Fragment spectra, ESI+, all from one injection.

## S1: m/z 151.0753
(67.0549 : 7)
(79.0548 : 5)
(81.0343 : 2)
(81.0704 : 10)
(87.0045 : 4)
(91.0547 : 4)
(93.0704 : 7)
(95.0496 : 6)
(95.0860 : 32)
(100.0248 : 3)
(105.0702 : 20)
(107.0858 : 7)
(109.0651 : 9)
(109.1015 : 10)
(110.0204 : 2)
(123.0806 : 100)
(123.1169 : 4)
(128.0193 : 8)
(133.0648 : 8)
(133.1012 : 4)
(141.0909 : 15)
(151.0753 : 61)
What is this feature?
Composition C9H11O2+; not identified further. Elutes at 318 s.
Peak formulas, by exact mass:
- 151.0753 = precursor
- 133.0648 = C9H9O+ (loss of H2O)
- 123.0806 = C8H11O+ (loss of CO)
- 109.0651 = C7H9O+ (loss of C2H2O)
- 107.0858 = C8H11+ (loss of CO2)
- 105.0702 = C8H9+ (loss of CH2O2)
- 95.0860 = C7H11+ (loss of C2O2)
- 95.0496 = C6H7O+ (loss of C3H4O)
- 93.0704 = C7H9+ (loss of C2H2O2)
- 91.0547 = C7H7+ (loss of C2H4O2)
- 81.0704 = C6H9+ (loss of C3H2O2)
- 79.0548 = C6H7+ (loss of C3H4O2)
- 67.0549 = C5H7+ (loss of C4H4O2)

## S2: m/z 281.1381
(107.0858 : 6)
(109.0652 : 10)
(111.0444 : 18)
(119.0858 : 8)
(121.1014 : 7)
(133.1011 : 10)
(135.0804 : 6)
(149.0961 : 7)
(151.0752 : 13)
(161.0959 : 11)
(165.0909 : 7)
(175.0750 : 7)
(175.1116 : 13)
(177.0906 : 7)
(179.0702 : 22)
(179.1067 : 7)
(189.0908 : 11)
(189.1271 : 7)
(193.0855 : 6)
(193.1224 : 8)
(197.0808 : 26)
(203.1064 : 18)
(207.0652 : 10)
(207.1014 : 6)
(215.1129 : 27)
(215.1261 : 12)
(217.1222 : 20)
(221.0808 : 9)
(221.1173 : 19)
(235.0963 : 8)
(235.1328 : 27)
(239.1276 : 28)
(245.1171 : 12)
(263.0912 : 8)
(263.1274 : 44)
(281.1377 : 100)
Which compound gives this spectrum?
Composition C15H21O5+; not identified further. Elutes at 318 s.
Peak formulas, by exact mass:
- 281.1377 = precursor
- 263.1274 = C15H19O4+ (loss of H2O)
- 245.1171 = C15H17O3+ (loss of 2 H2O)
- 239.1276 = C13H19O4+ (loss of C2H2O)
- 235.1328 = C14H19O3+ (loss of CH2O2)
- 235.0963 = C13H15O4+ (loss of C2H6O)
- 221.1173 = C13H17O3+ (loss of C2H4O2)
- 221.0808 = C12H13O4+ (loss of C3H8O)
- 217.1222 = C14H17O2+ (loss of CH2O2 + H2O)
- 207.1014 = C12H15O3+ (loss of C3H6O2)
- 207.0652 = C11H11O4+ (loss of C4H10O)
- 203.1064 = C13H15O2+ (loss of C2H6O3)
- 197.0808 = C10H13O4+ (loss of C5H8O)
- 193.1224 = C12H17O2+ (loss of C3H4O3)
- 193.0855 = C11H13O3+ (loss of C4H8O2)
- 189.1271 = C13H17O+ (loss of C2H4O4)
- 189.0908 = C12H13O2+ (loss of C3H8O3)
- 179.1067 = C11H15O2+
- 179.0702 = C10H11O3+
- 177.0906 = C11H13O2+
- 175.1116 = C12H15O+
- 175.0750 = C11H11O2+
- 165.0909 = C10H13O2+
- 161.0959 = C11H13O+
- 151.0752 = C9H11O2+
- 149.0961 = C10H13O+
- 135.0804 = C9H11O+
- 133.1011 = C10H13+
- 121.1014 = C9H13+
- 119.0858 = C9H11+
- 111.0444 = C6H7O2+
- 109.0652 = C7H9O+
- 107.0858 = C8H11+

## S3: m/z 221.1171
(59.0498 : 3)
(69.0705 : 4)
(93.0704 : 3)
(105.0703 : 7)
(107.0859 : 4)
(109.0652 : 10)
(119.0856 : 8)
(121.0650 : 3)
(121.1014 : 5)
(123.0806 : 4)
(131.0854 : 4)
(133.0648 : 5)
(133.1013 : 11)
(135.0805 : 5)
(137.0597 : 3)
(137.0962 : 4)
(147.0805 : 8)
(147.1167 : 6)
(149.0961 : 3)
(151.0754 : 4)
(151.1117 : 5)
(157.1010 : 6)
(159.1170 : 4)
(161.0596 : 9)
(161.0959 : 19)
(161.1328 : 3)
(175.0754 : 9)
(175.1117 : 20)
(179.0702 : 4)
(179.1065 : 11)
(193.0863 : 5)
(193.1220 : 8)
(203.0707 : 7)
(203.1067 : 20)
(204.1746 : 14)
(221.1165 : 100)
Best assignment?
Composition C13H17O3+; not identified further. May be an in-source fragment of S2. Elutes at 319 s.
Peak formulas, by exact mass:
- 221.1165 = precursor
- 203.1067 = C13H15O2+ (loss of H2O)
- 193.1220 = C12H17O2+ (loss of CO)
- 193.0863 = C11H13O3+ (loss of C2H4)
- 179.1065 = C11H15O2+ (loss of C2H2O)
- 179.0702 = C10H11O3+ (loss of C3H6)
- 175.1117 = C12H15O+ (loss of CH2O2)
- 175.0754 = C11H11O2+ (loss of C2H6O)
- 161.0959 = C11H13O+ (loss of C2H4O2)
- 161.0596 = C10H9O2+ (loss of C3H8O)
- 159.1170 = C12H15+ (loss of CH2O3)
- 157.1010 = C12H13+ (loss of CH2O2 + H2O)
- 151.1117 = C10H15O+ (loss of C3H2O2)
- 151.0754 = C9H11O2+ (loss of C4H6O)
- 149.0961 = C10H13O+ (loss of C3H4O2)
- 147.1167 = C11H15+ (loss of C2H2O3)
- 147.0805 = C10H11O+ (loss of C3H6O2)
- 137.0962 = C9H13O+ (loss of C4H4O2)
- 137.0597 = C8H9O2+ (loss of C5H8O)
- 135.0805 = C9H11O+ (loss of C4H6O2)
- 133.1013 = C10H13+ (loss of C3H4O3)
- 133.0648 = C9H9O+ (loss of C4H8O2)
- 131.0854 = C10H11+ (loss of C3H6O3)
- 123.0806 = C8H11O+ (loss of C5H6O2)
- 121.1014 = C9H13+
- 121.0650 = C8H9O+
- 119.0856 = C9H11+
- 109.0652 = C7H9O+
- 107.0859 = C8H11+
- 105.0703 = C8H9+
- 93.0704 = C7H9+
- 69.0705 = C5H9+
- 59.0498 = C3H7O+

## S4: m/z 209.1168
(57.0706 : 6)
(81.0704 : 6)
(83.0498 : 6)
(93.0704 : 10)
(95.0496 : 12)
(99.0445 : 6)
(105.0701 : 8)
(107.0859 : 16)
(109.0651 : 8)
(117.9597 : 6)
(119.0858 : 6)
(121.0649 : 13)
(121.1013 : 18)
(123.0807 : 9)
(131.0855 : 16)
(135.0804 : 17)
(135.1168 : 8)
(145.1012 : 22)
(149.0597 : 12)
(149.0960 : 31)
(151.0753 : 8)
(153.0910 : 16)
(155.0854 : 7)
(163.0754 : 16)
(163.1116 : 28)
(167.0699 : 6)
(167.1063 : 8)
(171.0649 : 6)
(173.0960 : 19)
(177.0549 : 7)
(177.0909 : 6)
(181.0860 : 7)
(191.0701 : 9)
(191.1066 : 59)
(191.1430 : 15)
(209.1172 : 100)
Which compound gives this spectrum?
Composition C12H17O3+; not identified further. Elutes at 321 s.
Peak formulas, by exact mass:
- 209.1172 = precursor
- 191.1066 = C12H15O2+ (loss of H2O)
- 181.0860 = C10H13O3+ (loss of C2H4)
- 177.0909 = C11H13O2+ (loss of CH4O)
- 173.0960 = C12H13O+ (loss of 2 H2O)
- 167.1063 = C10H15O2+ (loss of C2H2O)
- 167.0699 = C9H11O3+ (loss of C3H6)
- 163.1116 = C11H15O+ (loss of CH2O2)
- 163.0754 = C10H11O2+ (loss of C2H6O)
- 155.0854 = C12H11+ (loss of 3 H2O)
- 153.0910 = C9H13O2+ (loss of C3H4O)
- 151.0753 = C9H11O2+ (loss of C3H6O)
- 149.0960 = C10H13O+ (loss of C2H4O2)
- 149.0597 = C9H9O2+ (loss of C3H8O)
- 145.1012 = C11H13+ (loss of CH2O2 + H2O)
- 135.1168 = C10H15+ (loss of C2H2O3)
- 135.0804 = C9H11O+ (loss of C3H6O2)
- 131.0855 = C10H11+ (loss of C2H6O3)
- 123.0807 = C8H11O+ (loss of C4H6O2)
- 121.1013 = C9H13+ (loss of C3H4O3)
- 121.0649 = C8H9O+ (loss of C4H8O2)
- 119.0858 = C9H11+ (loss of C3H6O3)
- 109.0651 = C7H9O+
- 107.0859 = C8H11+
- 105.0701 = C8H9+
- 99.0445 = C5H7O2+
- 95.0496 = C6H7O+
- 93.0704 = C7H9+
- 83.0498 = C5H7O+
- 81.0704 = C6H9+
- 57.0706 = C4H9+

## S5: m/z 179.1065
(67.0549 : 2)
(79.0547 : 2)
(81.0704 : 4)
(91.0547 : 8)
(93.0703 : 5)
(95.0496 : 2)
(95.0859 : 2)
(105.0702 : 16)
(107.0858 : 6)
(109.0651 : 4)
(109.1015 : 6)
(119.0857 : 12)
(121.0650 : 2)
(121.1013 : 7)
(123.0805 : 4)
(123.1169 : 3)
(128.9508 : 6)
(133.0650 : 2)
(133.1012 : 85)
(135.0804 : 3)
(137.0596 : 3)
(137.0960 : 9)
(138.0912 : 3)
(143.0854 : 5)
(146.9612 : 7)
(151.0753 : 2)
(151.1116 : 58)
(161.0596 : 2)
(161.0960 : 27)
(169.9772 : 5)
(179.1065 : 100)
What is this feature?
Composition C11H15O2+; not identified further. Elutes at 322 s.
Peak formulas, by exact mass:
- 179.1065 = precursor
- 161.0960 = C11H13O+ (loss of H2O)
- 151.1116 = C10H15O+ (loss of CO)
- 143.0854 = C11H11+ (loss of 2 H2O)
- 137.0960 = C9H13O+ (loss of C2H2O)
- 133.1012 = C10H13+ (loss of CH2O2)
- 123.0805 = C8H11O+ (loss of C3H4O)
- 121.1013 = C9H13+ (loss of C2H2O2)
- 119.0857 = C9H11+ (loss of C2H4O2)
- 109.1015 = C8H13+ (loss of C3H2O2)
- 109.0651 = C7H9O+ (loss of C4H6O)
- 107.0858 = C8H11+ (loss of C3H4O2)
- 105.0702 = C8H9+ (loss of C3H6O2)
- 93.0703 = C7H9+ (loss of C4H6O2)
- 91.0547 = C7H7+ (loss of C4H8O2)
- 81.0704 = C6H9+ (loss of C5H6O2)

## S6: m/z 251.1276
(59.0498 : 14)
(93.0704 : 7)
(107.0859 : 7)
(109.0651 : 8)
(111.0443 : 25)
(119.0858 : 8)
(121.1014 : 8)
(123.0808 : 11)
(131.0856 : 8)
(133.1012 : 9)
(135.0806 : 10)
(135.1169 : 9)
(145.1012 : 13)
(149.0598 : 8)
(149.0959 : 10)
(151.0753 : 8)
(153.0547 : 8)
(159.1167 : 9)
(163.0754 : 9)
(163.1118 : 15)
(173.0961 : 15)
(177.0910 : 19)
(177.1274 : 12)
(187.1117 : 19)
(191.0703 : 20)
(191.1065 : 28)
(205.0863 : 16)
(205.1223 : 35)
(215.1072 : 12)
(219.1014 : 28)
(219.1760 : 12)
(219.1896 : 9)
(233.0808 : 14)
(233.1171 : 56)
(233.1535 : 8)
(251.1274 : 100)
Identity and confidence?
Likely formula C14H18O4 ([M+H]+, ion C14H19O4+). Elutes at 322 s.
Peak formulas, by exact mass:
- 251.1274 = precursor
- 233.1171 = C14H17O3+ (loss of H2O)
- 219.1014 = C13H15O3+ (loss of CH4O)
- 215.1072 = C14H15O2+ (loss of 2 H2O)
- 205.1223 = C13H17O2+ (loss of CH2O2)
- 205.0863 = C12H13O3+ (loss of C2H6O)
- 191.1065 = C12H15O2+ (loss of C2H4O2)
- 191.0703 = C11H11O3+ (loss of C3H8O)
- 187.1117 = C13H15O+ (loss of CH2O2 + H2O)
- 177.1274 = C12H17O+ (loss of C2H2O3)
- 177.0910 = C11H13O2+ (loss of C3H6O2)
- 173.0961 = C12H13O+ (loss of C2H6O3)
- 163.1118 = C11H15O+ (loss of C3H4O3)
- 163.0754 = C10H11O2+ (loss of C4H8O2)
- 159.1167 = C12H15+ (loss of C2H4O4)
- 153.0547 = C8H9O3+ (loss of C6H10O)
- 151.0753 = C9H11O2+
- 149.0959 = C10H13O+
- 149.0598 = C9H9O2+
- 145.1012 = C11H13+
- 135.1169 = C10H15+
- 135.0806 = C9H11O+
- 133.1012 = C10H13+
- 131.0856 = C10H11+
- 123.0808 = C8H11O+
- 121.1014 = C9H13+
- 119.0858 = C9H11+
- 111.0443 = C6H7O2+
- 109.0651 = C7H9O+
- 107.0859 = C8H11+
- 93.0704 = C7H9+
- 59.0498 = C3H7O+

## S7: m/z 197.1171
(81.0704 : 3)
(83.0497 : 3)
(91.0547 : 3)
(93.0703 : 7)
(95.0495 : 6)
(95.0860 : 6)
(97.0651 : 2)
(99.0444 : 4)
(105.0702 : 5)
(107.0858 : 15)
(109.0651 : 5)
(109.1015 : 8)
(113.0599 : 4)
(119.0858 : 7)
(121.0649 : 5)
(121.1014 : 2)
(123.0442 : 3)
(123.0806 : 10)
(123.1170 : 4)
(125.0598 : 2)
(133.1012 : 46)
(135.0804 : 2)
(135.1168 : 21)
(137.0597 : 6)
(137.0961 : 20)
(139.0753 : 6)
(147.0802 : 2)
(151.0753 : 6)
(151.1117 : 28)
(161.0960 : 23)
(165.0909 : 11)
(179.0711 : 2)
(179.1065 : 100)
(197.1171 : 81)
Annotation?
[M+H]+, C11H16O3, CC1(C)CC(O)CC2(C)OC(=O)C=C12, Loliolide [level 2] No standard was run, so an isomer is possible. Elutes at 323 s.
Peak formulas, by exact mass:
- 197.1171 = precursor
- 179.1065 = C11H15O2+ (loss of H2O)
- 161.0960 = C11H13O+ (loss of 2 H2O)
- 151.1117 = C10H15O+ (loss of CH2O2)
- 151.0753 = C9H11O2+ (loss of C2H6O)
- 137.0961 = C9H13O+ (loss of C2H4O2)
- 137.0597 = C8H9O2+ (loss of C3H8O)
- 135.1168 = C10H15+ (loss of CH2O3)
- 135.0804 = C9H11O+ (loss of C2H6O2)
- 133.1012 = C10H13+ (loss of CH2O2 + H2O)
- 123.1170 = C9H15+ (loss of C2H2O3)
- 123.0806 = C8H11O+ (loss of C3H6O2)
- 123.0442 = C7H7O2+ (loss of C4H10O)
- 121.0649 = C8H9O+ (loss of C3H8O2)
- 119.0858 = C9H11+ (loss of C2H6O3)
- 113.0599 = C6H9O2+ (loss of C5H8O)
- 109.1015 = C8H13+ (loss of C3H4O3)
- 109.0651 = C7H9O+ (loss of C4H8O2)
- 107.0858 = C8H11+ (loss of C3H6O3)
- 105.0702 = C8H9+ (loss of C3H8O3)
- 99.0444 = C5H7O2+ (loss of C6H10O)
- 95.0860 = C7H11+
- 95.0495 = C6H7O+
- 93.0703 = C7H9+
- 91.0547 = C7H7+
- 83.0497 = C5H7O+
- 81.0704 = C6H9+

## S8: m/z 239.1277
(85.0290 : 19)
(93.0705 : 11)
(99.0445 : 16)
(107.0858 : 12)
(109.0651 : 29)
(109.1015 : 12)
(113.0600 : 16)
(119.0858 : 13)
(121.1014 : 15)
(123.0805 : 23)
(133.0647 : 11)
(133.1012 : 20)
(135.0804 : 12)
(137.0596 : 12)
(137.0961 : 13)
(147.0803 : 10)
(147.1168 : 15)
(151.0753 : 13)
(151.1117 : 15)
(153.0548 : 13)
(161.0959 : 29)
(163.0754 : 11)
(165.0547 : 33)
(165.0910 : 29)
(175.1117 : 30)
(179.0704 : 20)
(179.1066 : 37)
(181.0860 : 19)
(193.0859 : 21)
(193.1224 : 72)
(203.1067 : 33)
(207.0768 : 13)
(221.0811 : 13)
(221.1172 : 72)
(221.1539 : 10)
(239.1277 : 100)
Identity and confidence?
Composition C13H19O4+; not identified further. Elutes at 324 s.
Peak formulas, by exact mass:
- 239.1277 = precursor
- 221.1172 = C13H17O3+ (loss of H2O)
- 203.1067 = C13H15O2+ (loss of 2 H2O)
- 193.1224 = C12H17O2+ (loss of CH2O2)
- 193.0859 = C11H13O3+ (loss of C2H6O)
- 181.0860 = C10H13O3+ (loss of C3H6O)
- 179.1066 = C11H15O2+ (loss of C2H4O2)
- 179.0704 = C10H11O3+ (loss of C3H8O)
- 175.1117 = C12H15O+ (loss of CH2O2 + H2O)
- 165.0910 = C10H13O2+ (loss of C3H6O2)
- 165.0547 = C9H9O3+ (loss of C4H10O)
- 163.0754 = C10H11O2+ (loss of C3H8O2)
- 161.0959 = C11H13O+ (loss of C2H6O3)
- 153.0548 = C8H9O3+ (loss of C5H10O)
- 151.1117 = C10H15O+ (loss of C3H4O3)
- 151.0753 = C9H11O2+ (loss of C4H8O2)
- 147.1168 = C11H15+ (loss of C2H4O4)
- 147.0803 = C10H11O+ (loss of C3H8O3)
- 137.0961 = C9H13O+
- 137.0596 = C8H9O2+
- 135.0804 = C9H11O+
- 133.1012 = C10H13+
- 133.0647 = C9H9O+
- 123.0805 = C8H11O+
- 121.1014 = C9H13+
- 119.0858 = C9H11+
- 113.0600 = C6H9O2+
- 109.1015 = C8H13+
- 109.0651 = C7H9O+
- 107.0858 = C8H11+
- 99.0445 = C5H7O2+
- 93.0705 = C7H9+
- 85.0290 = C4H5O2+

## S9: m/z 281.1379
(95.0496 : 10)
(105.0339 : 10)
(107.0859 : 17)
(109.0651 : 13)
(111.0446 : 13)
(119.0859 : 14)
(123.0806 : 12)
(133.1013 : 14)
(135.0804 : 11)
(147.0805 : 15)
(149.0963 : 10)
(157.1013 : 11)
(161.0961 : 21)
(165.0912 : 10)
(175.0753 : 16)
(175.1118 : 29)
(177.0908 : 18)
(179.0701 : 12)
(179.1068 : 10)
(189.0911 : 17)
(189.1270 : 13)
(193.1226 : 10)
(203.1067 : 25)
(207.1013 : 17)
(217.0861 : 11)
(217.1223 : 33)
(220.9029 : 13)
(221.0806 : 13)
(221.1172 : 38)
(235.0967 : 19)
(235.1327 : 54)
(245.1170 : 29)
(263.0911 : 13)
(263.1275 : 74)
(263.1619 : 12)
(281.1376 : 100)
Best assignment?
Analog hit: Psilostachyin B | C=C1C(=O)OC2C1CCC(C)=C1CCC(=O)OC12C | [M+H]+ | delta +18.0106 | +H2O. (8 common, 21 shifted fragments) Ion formula C15H21O5+. The scaffold is a hypothesis. Elutes at 325 s.
Peak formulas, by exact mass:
- 281.1376 = precursor
- 263.1275 = C15H19O4+ (loss of H2O)
- 245.1170 = C15H17O3+ (loss of 2 H2O)
- 235.1327 = C14H19O3+ (loss of CH2O2)
- 221.1172 = C13H17O3+ (loss of C2H4O2)
- 221.0806 = C12H13O4+ (loss of C3H8O)
- 217.1223 = C14H17O2+ (loss of CH2O2 + H2O)
- 207.1013 = C12H15O3+ (loss of C3H6O2)
- 203.1067 = C13H15O2+ (loss of C2H6O3)
- 193.1226 = C12H17O2+ (loss of C3H4O3)
- 189.1270 = C13H17O+ (loss of C2H4O4)
- 189.0911 = C12H13O2+ (loss of C3H8O3)
- 179.1068 = C11H15O2+
- 179.0701 = C10H11O3+
- 175.1118 = C12H15O+
- 175.0753 = C11H11O2+
- 165.0912 = C10H13O2+
- 161.0961 = C11H13O+
- 157.1013 = C12H13+
- 149.0963 = C10H13O+
- 147.0805 = C10H11O+
- 135.0804 = C9H11O+
- 133.1013 = C10H13+
- 123.0806 = C8H11O+
- 119.0859 = C9H11+
- 109.0651 = C7H9O+
- 107.0859 = C8H11+
- 95.0496 = C6H7O+

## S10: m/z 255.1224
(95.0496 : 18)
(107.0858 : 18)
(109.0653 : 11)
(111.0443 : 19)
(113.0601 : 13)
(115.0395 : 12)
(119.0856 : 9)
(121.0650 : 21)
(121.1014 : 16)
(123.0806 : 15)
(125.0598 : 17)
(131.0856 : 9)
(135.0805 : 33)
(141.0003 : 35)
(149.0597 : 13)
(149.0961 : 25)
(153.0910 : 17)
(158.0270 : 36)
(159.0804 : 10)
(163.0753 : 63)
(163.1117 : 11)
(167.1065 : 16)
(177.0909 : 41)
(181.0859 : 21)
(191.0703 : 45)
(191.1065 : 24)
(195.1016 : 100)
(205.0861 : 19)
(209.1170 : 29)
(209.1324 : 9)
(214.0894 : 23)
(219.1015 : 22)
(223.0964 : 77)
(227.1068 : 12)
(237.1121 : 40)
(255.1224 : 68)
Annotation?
Likely formula C13H18O5 ([M+H]+, ion C13H19O5+). Elutes at 327 s.
Peak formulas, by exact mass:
- 255.1224 = precursor
- 237.1121 = C13H17O4+ (loss of H2O)
- 223.0964 = C12H15O4+ (loss of CH4O)
- 219.1015 = C13H15O3+ (loss of 2 H2O)
- 209.1170 = C12H17O3+ (loss of CH2O2)
- 205.0861 = C12H13O3+ (loss of CH6O2)
- 195.1016 = C11H15O3+ (loss of C2H4O2)
- 191.1065 = C12H15O2+ (loss of CH2O2 + H2O)
- 191.0703 = C11H11O3+ (loss of C2H8O2)
- 181.0859 = C10H13O3+ (loss of C3H6O2)
- 177.0909 = C11H13O2+ (loss of C2H6O3)
- 167.1065 = C10H15O2+ (loss of C3H4O3)
- 163.1117 = C11H15O+ (loss of C2H4O4)
- 163.0753 = C10H11O2+ (loss of C3H8O3)
- 159.0804 = C11H11O+ (loss of C2H8O4)
- 153.0910 = C9H13O2+
- 149.0961 = C10H13O+
- 149.0597 = C9H9O2+
- 135.0805 = C9H11O+
- 131.0856 = C10H11+
- 125.0598 = C7H9O2+
- 123.0806 = C8H11O+
- 121.1014 = C9H13+
- 121.0650 = C8H9O+
- 119.0856 = C9H11+
- 115.0395 = C5H7O3+
- 113.0601 = C6H9O2+
- 111.0443 = C6H7O2+
- 109.0653 = C7H9O+
- 107.0858 = C8H11+
- 95.0496 = C6H7O+

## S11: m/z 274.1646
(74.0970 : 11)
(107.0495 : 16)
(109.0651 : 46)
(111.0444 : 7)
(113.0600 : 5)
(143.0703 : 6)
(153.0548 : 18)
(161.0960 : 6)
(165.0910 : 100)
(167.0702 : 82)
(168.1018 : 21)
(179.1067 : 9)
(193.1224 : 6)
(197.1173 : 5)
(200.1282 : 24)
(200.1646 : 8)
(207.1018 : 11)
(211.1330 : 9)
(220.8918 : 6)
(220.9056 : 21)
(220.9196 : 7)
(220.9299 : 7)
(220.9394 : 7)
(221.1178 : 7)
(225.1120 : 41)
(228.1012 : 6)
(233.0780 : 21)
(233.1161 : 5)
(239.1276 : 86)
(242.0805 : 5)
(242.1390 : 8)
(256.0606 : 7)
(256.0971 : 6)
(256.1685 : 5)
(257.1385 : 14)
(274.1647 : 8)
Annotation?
Composition C13H24NO5+; not identified further. Elutes at 328 s.
Peak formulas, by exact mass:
- 274.1647 = precursor
- 257.1385 = C13H21O5+ (loss of NH3)
- 242.1390 = C12H20NO4+ (loss of CH4O)
- 239.1276 = C13H19O4+ (loss of H2O + NH3)
- 225.1120 = C12H17O4+ (loss of CH7NO)
- 221.1178 = C13H17O3+ (loss of 2 H2O + NH3)
- 211.1330 = C12H19O3+ (loss of CH5NO2)
- 207.1018 = C12H15O3+ (loss of CH9NO2)
- 200.1646 = C11H22NO2+ (loss of C2H2O3)
- 200.1282 = C10H18NO3+ (loss of C3H6O2)
- 197.1173 = C11H17O3+ (loss of C2H7NO2)
- 193.1224 = C12H17O2+ (loss of CH7NO3)
- 179.1067 = C11H15O2+ (loss of C2H9NO3)
- 168.1018 = C9H14NO2+
- 165.0910 = C10H13O2+
- 161.0960 = C11H13O+
- 143.0703 = C7H11O3+
- 113.0600 = C6H9O2+
- 111.0444 = C6H7O2+
- 109.0651 = C7H9O+
- 107.0495 = C7H7O+

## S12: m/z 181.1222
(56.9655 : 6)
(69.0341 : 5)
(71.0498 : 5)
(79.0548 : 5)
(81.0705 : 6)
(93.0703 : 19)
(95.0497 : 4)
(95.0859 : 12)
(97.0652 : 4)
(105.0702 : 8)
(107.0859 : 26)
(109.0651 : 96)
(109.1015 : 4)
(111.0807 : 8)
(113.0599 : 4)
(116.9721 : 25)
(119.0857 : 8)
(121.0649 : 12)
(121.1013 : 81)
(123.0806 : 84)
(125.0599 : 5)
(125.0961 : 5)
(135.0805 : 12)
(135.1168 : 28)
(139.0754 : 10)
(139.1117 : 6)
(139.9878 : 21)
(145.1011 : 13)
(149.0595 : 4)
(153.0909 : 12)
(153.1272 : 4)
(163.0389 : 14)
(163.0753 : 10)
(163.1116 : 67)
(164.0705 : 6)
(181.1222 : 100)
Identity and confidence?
Composition C11H17O2+; not identified further. Elutes at 328 s.
Peak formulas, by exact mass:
- 181.1222 = precursor
- 163.1116 = C11H15O+ (loss of H2O)
- 153.1272 = C10H17O+ (loss of CO)
- 153.0909 = C9H13O2+ (loss of C2H4)
- 145.1011 = C11H13+ (loss of 2 H2O)
- 139.1117 = C9H15O+ (loss of C2H2O)
- 139.0754 = C8H11O2+ (loss of C3H6)
- 135.1168 = C10H15+ (loss of CH2O2)
- 135.0805 = C9H11O+ (loss of C2H6O)
- 125.0961 = C8H13O+ (loss of C3H4O)
- 125.0599 = C7H9O2+ (loss of C4H8)
- 123.0806 = C8H11O+ (loss of C3H6O)
- 121.1013 = C9H13+ (loss of C2H4O2)
- 121.0649 = C8H9O+ (loss of C3H8O)
- 119.0857 = C9H11+ (loss of C2H6O2)
- 111.0807 = C7H11O+ (loss of C4H6O)
- 109.0651 = C7H9O+ (loss of C4H8O)
- 107.0859 = C8H11+ (loss of C3H6O2)
- 105.0702 = C8H9+ (loss of C3H8O2)
- 97.0652 = C6H9O+ (loss of C5H8O)
- 95.0859 = C7H11+ (loss of C4H6O2)
- 93.0703 = C7H9+ (loss of C4H8O2)
- 81.0705 = C6H9+
- 79.0548 = C6H7+
- 71.0498 = C4H7O+
- 69.0341 = C4H5O+

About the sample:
Study organism: Synechococcus and Environmental
Acquired on: Q-Exactive HF
Preparation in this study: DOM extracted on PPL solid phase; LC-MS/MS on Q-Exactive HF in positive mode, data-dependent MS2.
Study design: An interlaboratory comparison of dissolved organic matter (DOM) samples analysed by LC-MS/MS in one lab. Samples include environmental and Synechococcus-derived DOM extracts, with dilution or mixing series, plus blanks and a QC mix.
Method: Q-Exactive HF, positive mode, MS2
Project: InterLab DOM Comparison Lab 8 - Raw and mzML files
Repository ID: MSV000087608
